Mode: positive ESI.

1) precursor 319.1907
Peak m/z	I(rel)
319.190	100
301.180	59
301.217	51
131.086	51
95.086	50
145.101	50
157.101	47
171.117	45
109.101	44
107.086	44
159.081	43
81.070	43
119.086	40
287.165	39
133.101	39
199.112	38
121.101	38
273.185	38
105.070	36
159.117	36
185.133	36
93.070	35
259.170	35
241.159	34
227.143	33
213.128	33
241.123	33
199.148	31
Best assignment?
Composition C19H27O4+; not identified further. tR 549 s.
Peaks:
319.190: C19H27O4+ (precursor)
301.180: C19H25O3+ (H2O lost)
287.165: C18H23O3+ (CH4O lost)
273.185: C18H25O2+ (CH2O2 lost)
259.170: C17H23O2+ (C2H4O2 lost)
241.159: C17H21O+ (C2H6O3 lost)
241.123: C16H17O2+ (C3H10O2 lost)
227.143: C16H19O+ (C3H8O3 lost)
213.128: C15H17O+
199.148: C15H19+
199.112: C14H15O+
185.133: C14H17+
171.117: C13H15+
159.117: C12H15+
159.081: C11H11O+
157.101: C12H13+
145.101: C11H13+
133.101: C10H13+
131.086: C10H11+
121.101: C9H13+
119.086: C9H11+
109.101: C8H13+
107.086: C8H11+
105.070: C8H9+
95.086: C7H11+
93.070: C7H9+
81.070: C6H9+

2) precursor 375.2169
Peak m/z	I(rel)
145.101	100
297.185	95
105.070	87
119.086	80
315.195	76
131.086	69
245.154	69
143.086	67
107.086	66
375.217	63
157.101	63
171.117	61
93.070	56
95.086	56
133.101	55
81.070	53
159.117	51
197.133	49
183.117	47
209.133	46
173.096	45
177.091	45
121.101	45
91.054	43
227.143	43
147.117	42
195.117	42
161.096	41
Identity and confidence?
Composition C22H31O5+; not identified further. tR 554 s.
Peaks:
375.217: C22H31O5+ (precursor)
315.195: C20H27O3+ (C2H4O2 lost)
297.185: C20H25O2+ (C2H6O3 lost)
245.154: C16H21O2+
227.143: C16H19O+
209.133: C16H17+
197.133: C15H17+
195.117: C15H15+
183.117: C14H15+
177.091: C11H13O2+
173.096: C12H13O+
171.117: C13H15+
161.096: C11H13O+
159.117: C12H15+
157.101: C12H13+
147.117: C11H15+
145.101: C11H13+
143.086: C11H11+
133.101: C10H13+
131.086: C10H11+
121.101: C9H13+
119.086: C9H11+
107.086: C8H11+
105.070: C8H9+
95.086: C7H11+
93.070: C7H9+
91.054: C7H7+
81.070: C6H9+

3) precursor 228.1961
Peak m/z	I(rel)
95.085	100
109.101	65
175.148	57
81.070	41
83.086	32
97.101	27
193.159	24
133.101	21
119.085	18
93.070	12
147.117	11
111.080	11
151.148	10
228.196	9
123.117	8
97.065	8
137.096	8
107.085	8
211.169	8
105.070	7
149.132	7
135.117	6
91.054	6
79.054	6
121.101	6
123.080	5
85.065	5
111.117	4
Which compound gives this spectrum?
Composition C13H26NO2+; not identified further. Class: Fatty Acyls. tR 564 s.
Peaks:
228.196: C13H26NO2+ (precursor)
211.169: C13H23O2+ (NH3 lost)
193.159: C13H21O+ (H2O + NH3 lost)
175.148: C13H19+ (2 H2O + NH3 lost)
151.148: C11H19+ (C2H7NO2 lost)
149.132: C11H17+ (C2H9NO2 lost)
147.117: C11H15+ (C2H11NO2 lost)
135.117: C10H15+ (C3H11NO2 lost)
133.101: C10H13+ (C3H13NO2 lost)
123.117: C9H15+
123.080: C8H11O+
121.101: C9H13+
119.085: C9H11+
111.117: C8H15+
111.080: C7H11O+
109.101: C8H13+
107.085: C8H11+
105.070: C8H9+
97.101: C7H13+
97.065: C6H9O+
95.085: C7H11+
93.070: C7H9+
91.054: C7H7+
85.065: C5H9O+
83.086: C6H11+
81.070: C6H9+
79.054: C6H7+

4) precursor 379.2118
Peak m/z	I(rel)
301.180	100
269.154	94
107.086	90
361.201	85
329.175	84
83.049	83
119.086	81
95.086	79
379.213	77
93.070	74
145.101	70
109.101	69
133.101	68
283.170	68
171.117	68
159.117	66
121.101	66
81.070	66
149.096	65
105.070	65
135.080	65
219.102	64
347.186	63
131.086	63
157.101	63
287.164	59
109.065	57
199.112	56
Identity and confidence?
Composition C21H31O6+; not identified further. tR 554 s.
Peaks:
379.213: C21H31O6+ (precursor)
361.201: C21H29O5+ (H2O lost)
347.186: C20H27O5+ (CH4O lost)
329.175: C20H25O4+ (CH6O2 lost)
301.180: C19H25O3+ (C2H6O3 lost)
287.164: C18H23O3+ (C3H8O3 lost)
283.170: C19H23O2+ (C2H8O4 lost)
269.154: C18H21O2+
219.102: C13H15O3+
199.112: C14H15O+
171.117: C13H15+
159.117: C12H15+
157.101: C12H13+
149.096: C10H13O+
145.101: C11H13+
135.080: C9H11O+
133.101: C10H13+
131.086: C10H11+
121.101: C9H13+
119.086: C9H11+
109.101: C8H13+
109.065: C7H9O+
107.086: C8H11+
105.070: C8H9+
95.086: C7H11+
93.070: C7H9+
83.049: C5H7O+
81.070: C6H9+

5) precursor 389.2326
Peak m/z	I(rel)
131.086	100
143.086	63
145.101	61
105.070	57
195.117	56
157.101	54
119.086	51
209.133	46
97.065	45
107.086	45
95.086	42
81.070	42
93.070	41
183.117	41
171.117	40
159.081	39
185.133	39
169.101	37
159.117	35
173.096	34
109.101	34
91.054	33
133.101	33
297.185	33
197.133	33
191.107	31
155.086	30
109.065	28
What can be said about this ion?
Composition C23H33O5+; not identified further. tR 547 s.
Peaks:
297.185: C20H25O2+ (C3H8O3 lost)
209.133: C16H17+
197.133: C15H17+
195.117: C15H15+
191.107: C12H15O2+
185.133: C14H17+
183.117: C14H15+
173.096: C12H13O+
171.117: C13H15+
169.101: C13H13+
159.117: C12H15+
159.081: C11H11O+
157.101: C12H13+
155.086: C12H11+
145.101: C11H13+
143.086: C11H11+
133.101: C10H13+
131.086: C10H11+
119.086: C9H11+
109.101: C8H13+
109.065: C7H9O+
107.086: C8H11+
105.070: C8H9+
97.065: C6H9O+
95.086: C7H11+
93.070: C7H9+
91.054: C7H7+
81.070: C6H9+

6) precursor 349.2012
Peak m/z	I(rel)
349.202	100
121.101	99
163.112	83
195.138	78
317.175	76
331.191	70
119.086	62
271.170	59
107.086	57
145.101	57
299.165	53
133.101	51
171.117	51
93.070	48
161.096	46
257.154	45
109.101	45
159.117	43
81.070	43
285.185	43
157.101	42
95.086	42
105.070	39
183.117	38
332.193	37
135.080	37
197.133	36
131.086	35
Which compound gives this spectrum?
Composition C20H29O5+; not identified further. tR 552 s.
Peaks:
349.202: C20H29O5+ (precursor)
331.191: C20H27O4+ (H2O lost)
317.175: C19H25O4+ (CH4O lost)
299.165: C19H23O3+ (CH6O2 lost)
285.185: C19H25O2+ (CH2O2 + H2O lost)
271.170: C18H23O2+ (C2H6O3 lost)
257.154: C17H21O2+ (C3H8O3 lost)
197.133: C15H17+
195.138: C12H19O2+
183.117: C14H15+
171.117: C13H15+
163.112: C11H15O+
161.096: C11H13O+
159.117: C12H15+
157.101: C12H13+
145.101: C11H13+
135.080: C9H11O+
133.101: C10H13+
131.086: C10H11+
121.101: C9H13+
119.086: C9H11+
109.101: C8H13+
107.086: C8H11+
105.070: C8H9+
95.086: C7H11+
93.070: C7H9+
81.070: C6H9+

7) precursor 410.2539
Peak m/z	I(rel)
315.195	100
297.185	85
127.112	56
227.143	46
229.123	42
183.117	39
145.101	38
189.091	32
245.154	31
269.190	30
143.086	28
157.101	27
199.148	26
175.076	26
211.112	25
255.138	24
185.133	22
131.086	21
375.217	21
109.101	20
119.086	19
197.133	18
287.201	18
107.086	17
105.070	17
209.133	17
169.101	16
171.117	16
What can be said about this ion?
Likely formula C22H32O6 ([M+NH4]+, ion C22H36NO6+). tR 548 s.
Peaks:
375.217: C22H31O5+ (H2O + NH3 lost)
315.195: C20H27O3+ (C2H9NO3 lost)
297.185: C20H25O2+
287.201: C19H27O2+
269.190: C19H25O+
245.154: C16H21O2+
211.112: C15H15O+
209.133: C16H17+
199.148: C15H19+
197.133: C15H17+
189.091: C12H13O2+
185.133: C14H17+
183.117: C14H15+
175.076: C11H11O2+
171.117: C13H15+
169.101: C13H13+
157.101: C12H13+
145.101: C11H13+
143.086: C11H11+
131.086: C10H11+
127.112: C8H15O+
119.086: C9H11+
109.101: C8H13+
107.086: C8H11+
105.070: C8H9+

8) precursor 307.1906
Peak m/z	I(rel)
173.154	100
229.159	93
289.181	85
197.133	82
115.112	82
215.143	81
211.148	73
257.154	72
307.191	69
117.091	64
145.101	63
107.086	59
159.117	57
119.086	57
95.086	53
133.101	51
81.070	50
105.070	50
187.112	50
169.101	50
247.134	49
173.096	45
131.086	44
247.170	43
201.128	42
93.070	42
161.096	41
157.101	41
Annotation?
Composition C18H27O4+; not identified further. tR 556 s.
Peaks:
307.191: C18H27O4+ (precursor)
289.181: C18H25O3+ (H2O lost)
257.154: C17H21O2+ (CH6O2 lost)
247.170: C16H23O2+ (C2H4O2 lost)
247.134: C15H19O3+ (C3H8O lost)
229.159: C16H21O+ (C2H6O3 lost)
215.143: C15H19O+ (C3H8O3 lost)
211.148: C16H19+ (C2H8O4 lost)
201.128: C14H17O+
197.133: C15H17+
187.112: C13H15O+
173.154: C10H21O2+
173.096: C12H13O+
161.096: C11H13O+
159.117: C12H15+
157.101: C12H13+
145.101: C11H13+
133.101: C10H13+
131.086: C10H11+
119.086: C9H11+
117.091: C6H13O2+
115.112: C7H15O+
107.086: C8H11+
105.070: C8H9+
95.086: C7H11+
93.070: C7H9+
81.070: C6H9+

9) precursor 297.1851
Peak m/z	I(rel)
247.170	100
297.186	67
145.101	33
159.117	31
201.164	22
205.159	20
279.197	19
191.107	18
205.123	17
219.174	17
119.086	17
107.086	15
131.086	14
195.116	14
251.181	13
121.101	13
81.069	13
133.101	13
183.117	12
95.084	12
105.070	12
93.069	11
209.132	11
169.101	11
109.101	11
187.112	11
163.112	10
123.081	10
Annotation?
Composition C20H25O2+; not identified further. tR 559 s.
Peaks:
297.186: C20H25O2+ (precursor)
247.170: C16H23O2+ (C4H2 lost)
209.132: C16H17+ (C4H8O2 lost)
205.159: C14H21O+ (C6H4O lost)
205.123: C13H17O2+ (C7H8 lost)
201.164: C15H21+ (C5H4O2 lost)
195.116: C15H15+
191.107: C12H15O2+
187.112: C13H15O+
183.117: C14H15+
169.101: C13H13+
163.112: C11H15O+
159.117: C12H15+
145.101: C11H13+
133.101: C10H13+
131.086: C10H11+
123.081: C8H11O+
121.101: C9H13+
119.086: C9H11+
109.101: C8H13+
107.086: C8H11+
105.070: C8H9+
81.069: C6H9+

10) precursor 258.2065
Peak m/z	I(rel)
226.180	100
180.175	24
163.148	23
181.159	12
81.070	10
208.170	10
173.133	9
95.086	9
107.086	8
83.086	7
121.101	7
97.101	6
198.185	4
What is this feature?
Composition C14H28NO3+; not identified further. tR 551 s.
Peaks:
226.180: C13H24NO2+ (CH4O lost)
208.170: C13H22NO+ (CH6O2 lost)
198.185: C12H24NO+ (C2H4O2 lost)
181.159: C12H21O+ (C2H7NO2 lost)
180.175: C12H22N+ (C2H6O3 lost)
173.133: C13H17+ (CH11NO3 lost)
163.148: C12H19+ (C2H9NO3 lost)
121.101: C9H13+
107.086: C8H11+
97.101: C7H13+
95.086: C7H11+
83.086: C6H11+
81.070: C6H9+

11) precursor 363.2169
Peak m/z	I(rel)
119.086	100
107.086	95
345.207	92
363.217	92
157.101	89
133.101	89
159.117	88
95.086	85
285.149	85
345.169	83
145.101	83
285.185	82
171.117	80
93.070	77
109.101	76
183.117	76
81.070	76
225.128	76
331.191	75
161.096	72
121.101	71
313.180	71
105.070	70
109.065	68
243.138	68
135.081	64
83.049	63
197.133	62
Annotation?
Likely formula C21H30O5 ([M+H]+, ion C21H31O5+). tR 551 s.
Peaks:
363.217: C21H31O5+ (precursor)
345.207: C21H29O4+ (H2O lost)
331.191: C20H27O4+ (CH4O lost)
313.180: C20H25O3+ (CH6O2 lost)
285.185: C19H25O2+ (C2H6O3 lost)
285.149: C18H21O3+ (C3H10O2 lost)
243.138: C16H19O2+
197.133: C15H17+
183.117: C14H15+
171.117: C13H15+
161.096: C11H13O+
159.117: C12H15+
157.101: C12H13+
145.101: C11H13+
135.081: C9H11O+
133.101: C10H13+
121.101: C9H13+
119.086: C9H11+
109.101: C8H13+
109.065: C7H9O+
107.086: C8H11+
105.070: C8H9+
95.086: C7H11+
93.070: C7H9+
83.049: C5H7O+
81.070: C6H9+

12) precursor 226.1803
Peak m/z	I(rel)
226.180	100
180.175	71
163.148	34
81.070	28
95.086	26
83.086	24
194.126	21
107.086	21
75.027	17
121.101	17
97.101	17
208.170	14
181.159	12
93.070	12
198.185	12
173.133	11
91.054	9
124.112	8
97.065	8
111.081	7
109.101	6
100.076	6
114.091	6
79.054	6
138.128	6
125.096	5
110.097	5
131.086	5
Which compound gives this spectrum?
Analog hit: Brassylic acid | O=C(O)CCCCCCCCCCCC(=O)O | [M+H-H2O]+ | delta -0.9840 | +HN -O. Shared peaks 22, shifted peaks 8. That gives C13H24NO2+. The scaffold is a hypothesis. Co-elutes with scan 10, which gives this ion as a fragment: possibly formed in the source. tR 552 s.
Peaks:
226.180: C13H24NO2+ (precursor)
208.170: C13H22NO+ (H2O lost)
181.159: C12H21O+ (CH3NO lost)
180.175: C12H22N+ (CH2O2 lost)
173.133: C13H17+ (2 H2O + NH3 lost)
163.148: C12H19+ (CH5NO2 lost)
138.128: C9H16N+ (C4H8O2 lost)
131.086: C10H11+ (C3H13NO2 lost)
125.096: C8H13O+
124.112: C8H14N+
121.101: C9H13+
114.091: C6H12NO+
111.081: C7H11O+
110.097: C7H12N+
109.101: C8H13+
107.086: C8H11+
100.076: C5H10NO+
97.101: C7H13+
97.065: C6H9O+
95.086: C7H11+
93.070: C7H9+
91.054: C7H7+
83.086: C6H11+
81.070: C6H9+
79.054: C6H7+

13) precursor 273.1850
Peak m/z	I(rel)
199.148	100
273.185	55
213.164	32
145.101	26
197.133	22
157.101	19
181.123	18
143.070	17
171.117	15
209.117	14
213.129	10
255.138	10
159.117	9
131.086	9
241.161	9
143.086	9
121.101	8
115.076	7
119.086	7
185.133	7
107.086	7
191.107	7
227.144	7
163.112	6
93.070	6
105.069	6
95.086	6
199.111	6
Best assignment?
Composition C18H25O2+; not identified further. tR 548 s.
Peaks:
273.185: C18H25O2+ (precursor)
213.164: C16H21+ (C2H4O2 lost)
199.148: C15H19+ (C3H6O2 lost)
199.111: C14H15O+ (C4H10O lost)
197.133: C15H17+ (C3H8O2 lost)
191.107: C12H15O2+ (C6H10 lost)
185.133: C14H17+ (C4H8O2 lost)
181.123: C11H17O2+ (C7H8 lost)
171.117: C13H15+
163.112: C11H15O+
159.117: C12H15+
157.101: C12H13+
145.101: C11H13+
143.086: C11H11+
131.086: C10H11+
121.101: C9H13+
119.086: C9H11+
115.076: C6H11O2+
107.086: C8H11+
105.069: C8H9+
95.086: C7H11+
93.070: C7H9+

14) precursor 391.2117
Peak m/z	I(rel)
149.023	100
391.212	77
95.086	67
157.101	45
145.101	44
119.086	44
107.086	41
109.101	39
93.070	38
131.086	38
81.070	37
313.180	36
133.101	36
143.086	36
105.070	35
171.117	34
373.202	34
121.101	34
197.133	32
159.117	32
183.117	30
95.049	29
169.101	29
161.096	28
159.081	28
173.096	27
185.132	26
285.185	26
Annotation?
Composition C22H31O6+; not identified further. tR 553 s.
Peaks:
391.212: C22H31O6+ (precursor)
373.202: C22H29O5+ (H2O lost)
313.180: C20H25O3+ (C2H6O3 lost)
285.185: C19H25O2+
197.133: C15H17+
185.132: C14H17+
183.117: C14H15+
173.096: C12H13O+
171.117: C13H15+
169.101: C13H13+
161.096: C11H13O+
159.117: C12H15+
159.081: C11H11O+
157.101: C12H13+
149.023: C8H5O3+
145.101: C11H13+
143.086: C11H11+
133.101: C10H13+
131.086: C10H11+
121.101: C9H13+
119.086: C9H11+
109.101: C8H13+
107.086: C8H11+
105.070: C8H9+
95.086: C7H11+
95.049: C6H7O+
93.070: C7H9+
81.070: C6H9+

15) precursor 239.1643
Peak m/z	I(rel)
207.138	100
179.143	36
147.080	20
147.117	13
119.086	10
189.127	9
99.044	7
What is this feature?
Likely formula C14H22O3 ([M+H]+, ion C14H23O3+). tR 564 s.
Peaks:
207.138: C13H19O2+ (CH4O lost)
189.127: C13H17O+ (CH6O2 lost)
179.143: C12H19O+ (C2H4O2 lost)
147.117: C11H15+ (C3H8O3 lost)
119.086: C9H11+
99.044: C5H7O2+

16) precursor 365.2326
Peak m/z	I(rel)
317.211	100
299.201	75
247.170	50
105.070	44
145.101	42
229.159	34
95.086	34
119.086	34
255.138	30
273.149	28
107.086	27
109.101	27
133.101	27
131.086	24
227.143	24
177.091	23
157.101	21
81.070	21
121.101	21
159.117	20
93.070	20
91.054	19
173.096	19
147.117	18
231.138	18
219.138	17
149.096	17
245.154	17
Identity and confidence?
Composition C21H33O5+; not identified further. tR 561 s.
Peaks:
317.211: C20H29O3+ (CH4O2 lost)
299.201: C20H27O2+ (CH6O3 lost)
247.170: C16H23O2+
245.154: C16H21O2+
231.138: C15H19O2+
229.159: C16H21O+
219.138: C14H19O2+
177.091: C11H13O2+
173.096: C12H13O+
159.117: C12H15+
157.101: C12H13+
149.096: C10H13O+
147.117: C11H15+
145.101: C11H13+
133.101: C10H13+
131.086: C10H11+
121.101: C9H13+
119.086: C9H11+
109.101: C8H13+
107.086: C8H11+
105.070: C8H9+
95.086: C7H11+
93.070: C7H9+
91.054: C7H7+
81.070: C6H9+

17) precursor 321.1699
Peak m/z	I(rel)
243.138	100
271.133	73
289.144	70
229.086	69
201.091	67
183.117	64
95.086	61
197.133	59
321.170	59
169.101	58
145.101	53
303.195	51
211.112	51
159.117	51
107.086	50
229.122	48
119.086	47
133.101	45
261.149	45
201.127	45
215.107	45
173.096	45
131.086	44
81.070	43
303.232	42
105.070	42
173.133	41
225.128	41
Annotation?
Composition C18H25O5+; not identified further. tR 550 s.
Structure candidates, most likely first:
COC1OC(=O)CC2C3(C)CCCC(C)(C(C)=O)C3C(O)C3OC132 as [M+H-H2O]+, p=0.13
COC12CCC3(CO1)C1CCCC(=O)C1CC1OC(=O)C2(C)C13 as [M+H]+ (in silico), p=0.05
none of these, p=0.82
Peaks:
321.170: C18H25O5+ (precursor)
289.144: C17H21O4+ (CH4O lost)
271.133: C17H19O3+ (CH6O2 lost)
261.149: C16H21O3+ (C2H4O2 lost)
243.138: C16H19O2+ (C2H6O3 lost)
229.122: C15H17O2+ (C3H8O3 lost)
225.128: C16H17O+ (C2H8O4 lost)
215.107: C14H15O2+
211.112: C15H15O+
201.127: C14H17O+
201.091: C13H13O2+
197.133: C15H17+
183.117: C14H15+
173.133: C13H17+
173.096: C12H13O+
169.101: C13H13+
159.117: C12H15+
145.101: C11H13+
133.101: C10H13+
131.086: C10H11+
119.086: C9H11+
107.086: C8H11+
105.070: C8H9+
95.086: C7H11+
81.070: C6H9+

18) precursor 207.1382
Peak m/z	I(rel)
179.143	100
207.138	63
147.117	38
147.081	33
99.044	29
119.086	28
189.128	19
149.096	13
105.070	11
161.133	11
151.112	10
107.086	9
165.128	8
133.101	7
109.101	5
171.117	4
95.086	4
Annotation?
Composition C13H19O2+; not identified further. Co-elutes with scan 15, which gives this ion as a fragment: possibly formed in the source. tR 564 s.
Peaks:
207.138: C13H19O2+ (precursor)
189.128: C13H17O+ (H2O lost)
179.143: C12H19O+ (CO lost)
171.117: C13H15+ (2 H2O lost)
165.128: C11H17O+ (C2H2O lost)
161.133: C12H17+ (CH2O2 lost)
151.112: C10H15O+ (C3H4O lost)
149.096: C10H13O+ (C3H6O lost)
147.117: C11H15+ (C2H4O2 lost)
147.081: C10H11O+ (C3H8O lost)
133.101: C10H13+ (C3H6O2 lost)
119.086: C9H11+ (C4H8O2 lost)
109.101: C8H13+ (C5H6O2 lost)
107.086: C8H11+
105.070: C8H9+
99.044: C5H7O2+
95.086: C7H11+

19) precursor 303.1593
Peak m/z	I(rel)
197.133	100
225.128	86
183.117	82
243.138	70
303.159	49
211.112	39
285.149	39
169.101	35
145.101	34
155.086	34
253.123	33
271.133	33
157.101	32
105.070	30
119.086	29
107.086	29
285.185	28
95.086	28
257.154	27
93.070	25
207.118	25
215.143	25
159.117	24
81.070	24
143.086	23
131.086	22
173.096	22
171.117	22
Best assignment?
Composition C18H23O4+; not identified further. tR 558 s.
Peaks:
303.159: C18H23O4+ (precursor)
285.149: C18H21O3+ (H2O lost)
271.133: C17H19O3+ (CH4O lost)
257.154: C17H21O2+ (CH2O2 lost)
253.123: C17H17O2+ (CH6O2 lost)
243.138: C16H19O2+ (C2H4O2 lost)
225.128: C16H17O+ (C2H6O3 lost)
215.143: C15H19O+ (C3H4O3 lost)
211.112: C15H15O+ (C3H8O3 lost)
207.118: C16H15+ (C2H8O4 lost)
197.133: C15H17+
183.117: C14H15+
173.096: C12H13O+
171.117: C13H15+
169.101: C13H13+
159.117: C12H15+
157.101: C12H13+
155.086: C12H11+
145.101: C11H13+
143.086: C11H11+
131.086: C10H11+
119.086: C9H11+
107.086: C8H11+
105.070: C8H9+
95.086: C7H11+
93.070: C7H9+
81.070: C6H9+

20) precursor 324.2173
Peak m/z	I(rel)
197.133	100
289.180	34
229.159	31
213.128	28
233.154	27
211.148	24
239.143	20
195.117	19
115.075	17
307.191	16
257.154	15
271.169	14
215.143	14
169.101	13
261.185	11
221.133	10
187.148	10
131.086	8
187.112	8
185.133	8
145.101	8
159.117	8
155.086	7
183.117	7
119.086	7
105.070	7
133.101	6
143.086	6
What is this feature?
Composition C18H30NO4+; not identified further. tR 547 s.
Peaks:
307.191: C18H27O4+ (NH3 lost)
289.180: C18H25O3+ (H2O + NH3 lost)
271.169: C18H23O2+ (2 H2O + NH3 lost)
261.185: C17H25O2+ (CH5NO2 lost)
257.154: C17H21O2+ (CH9NO2 lost)
239.143: C17H19O+ (CH11NO3 lost)
233.154: C15H21O2+ (C3H9NO2 lost)
229.159: C16H21O+ (C2H9NO3 lost)
221.133: C17H17+
215.143: C15H19O+
213.128: C15H17O+
211.148: C16H19+
197.133: C15H17+
195.117: C15H15+
187.148: C14H19+
169.101: C13H13+
159.117: C12H15+
155.086: C12H11+
145.101: C11H13+
143.086: C11H11+
133.101: C10H13+
131.086: C10H11+
119.086: C9H11+
115.075: C6H11O2+
105.070: C8H9+

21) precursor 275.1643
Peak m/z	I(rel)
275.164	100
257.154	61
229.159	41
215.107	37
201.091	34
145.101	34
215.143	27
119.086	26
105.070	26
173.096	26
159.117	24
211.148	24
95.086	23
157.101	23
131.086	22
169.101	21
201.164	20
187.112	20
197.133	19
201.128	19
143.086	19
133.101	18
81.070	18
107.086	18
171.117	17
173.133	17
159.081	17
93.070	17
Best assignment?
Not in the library, but it fragments like parthenolide (C=C1C(=O)OC2C1CCC(C)=CCCC1(C)OC21) offset by +26.0157 = +C2H2. (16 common, 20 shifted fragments) So [M+H]+ of C17H22O3. Suggests C2H2 more (two carbons and a double bond). Treat the relationship as a lead only. tR 559 s.
Peaks:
275.164: C17H23O3+ (precursor)
257.154: C17H21O2+ (H2O lost)
229.159: C16H21O+ (CH2O2 lost)
215.143: C15H19O+ (C2H4O2 lost)
215.107: C14H15O2+ (C3H8O lost)
211.148: C16H19+ (CH2O2 + H2O lost)
201.164: C15H21+ (C2H2O3 lost)
201.128: C14H17O+ (C3H6O2 lost)
201.091: C13H13O2+ (C4H10O lost)
197.133: C15H17+ (C2H6O3 lost)
187.112: C13H15O+ (C4H8O2 lost)
173.133: C13H17+
173.096: C12H13O+
171.117: C13H15+
169.101: C13H13+
159.117: C12H15+
159.081: C11H11O+
157.101: C12H13+
145.101: C11H13+
143.086: C11H11+
133.101: C10H13+
131.086: C10H11+
119.086: C9H11+
107.086: C8H11+
105.070: C8H9+
95.086: C7H11+
93.070: C7H9+
81.070: C6H9+

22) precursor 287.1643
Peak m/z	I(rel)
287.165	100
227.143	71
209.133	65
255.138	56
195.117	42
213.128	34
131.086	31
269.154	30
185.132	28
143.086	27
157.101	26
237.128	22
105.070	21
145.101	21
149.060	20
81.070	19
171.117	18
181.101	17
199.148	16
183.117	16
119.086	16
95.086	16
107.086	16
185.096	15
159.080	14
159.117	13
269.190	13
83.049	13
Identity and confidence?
Composition C18H23O3+; not identified further. tR 558 s.
Peaks:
287.165: C18H23O3+ (precursor)
269.154: C18H21O2+ (H2O lost)
255.138: C17H19O2+ (CH4O lost)
237.128: C17H17O+ (CH6O2 lost)
227.143: C16H19O+ (C2H4O2 lost)
213.128: C15H17O+ (C3H6O2 lost)
209.133: C16H17+ (C2H6O3 lost)
199.148: C15H19+ (C3H4O3 lost)
195.117: C15H15+ (C3H8O3 lost)
185.132: C14H17+
185.096: C13H13O+
183.117: C14H15+
181.101: C14H13+
171.117: C13H15+
159.117: C12H15+
159.080: C11H11O+
157.101: C12H13+
149.060: C9H9O2+
145.101: C11H13+
143.086: C11H11+
131.086: C10H11+
119.086: C9H11+
107.086: C8H11+
105.070: C8H9+
95.086: C7H11+
83.049: C5H7O+
81.070: C6H9+

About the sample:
Source given for the study: environmental samples
MS platform: Q Exactive
Study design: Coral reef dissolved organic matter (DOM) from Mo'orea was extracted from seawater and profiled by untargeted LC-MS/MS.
Material: seawater DOM (PPL extract)
Method: Q Exactive LC-MS/MS, PPL extract
Setting: coral reef, Mo'orea
Title: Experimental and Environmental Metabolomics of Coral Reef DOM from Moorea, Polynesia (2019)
